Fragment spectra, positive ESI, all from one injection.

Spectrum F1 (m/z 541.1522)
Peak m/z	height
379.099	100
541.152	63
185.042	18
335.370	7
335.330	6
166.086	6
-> Ion formula C22H30NaO14+; adduct and structure open. (p = 0.99). Eluted at 2.6 min.
Peak formulas, by exact mass: 541.152: C22H30NaO14+ precursor | 379.099: C16H20NaO9+ (loss of C6H10O5) | 185.042: C6H10NaO5+

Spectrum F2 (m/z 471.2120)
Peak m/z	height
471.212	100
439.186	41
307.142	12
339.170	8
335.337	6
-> Ion C25H31N2O7+, likely [M+H]+ of C25H30N2O7; structure open. Class: Strychnos alkaloids. (p = 0.99). Eluted at 2.6 min.
Candidates for C25H30N2O7 [M+H]+, with the chance of each: CC=C1CN2CCC34C(=C(C(=O)OC)C1CC23)Nc1c(OC2OCC(O)C(O)C2O)cccc14, p=0.16 | something else, p=0.84
Peak formulas, by exact mass: 471.212: C25H31N2O7+ precursor | 439.186: C24H27N2O6+ (loss of CH4O) | 339.170: C20H23N2O3+ (loss of C5H8O4) | 307.142: C16H21NO5+•

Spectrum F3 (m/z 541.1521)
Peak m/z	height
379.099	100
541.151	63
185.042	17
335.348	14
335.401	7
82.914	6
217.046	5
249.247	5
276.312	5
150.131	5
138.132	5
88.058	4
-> Ion formula C22H30NaO14+; adduct and structure open. (p = 0.92). Eluted at 2.6 min.
Candidates for C22H30O14 [M+Na]+, with the chance of each: COc1cc(C=CC(=O)OC2C(OC3(CO)OC(CO)C(O)C3O)OC(CO)C(O)C2O)ccc1O (in silico), p=0.07 | COc1cc(C=CC(=O)OC2OC(CO)C(O)C(OC3OC(CO)C(O)C(O)C3O)C2O)ccc1O, p=0.04 | something else, p=0.89
Peak formulas, by exact mass: 541.151: C22H30NaO14+ precursor | 379.099: C16H20NaO9+ (loss of C6H10O5) | 217.046: C10H10NaO4+ | 185.042: C6H10NaO5+

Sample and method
Source: Catharanthus roseus
Mass spectrometer: Orbitrap Fusion
Sample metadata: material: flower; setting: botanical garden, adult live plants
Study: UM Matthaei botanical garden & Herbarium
Keywords: Plant peptides
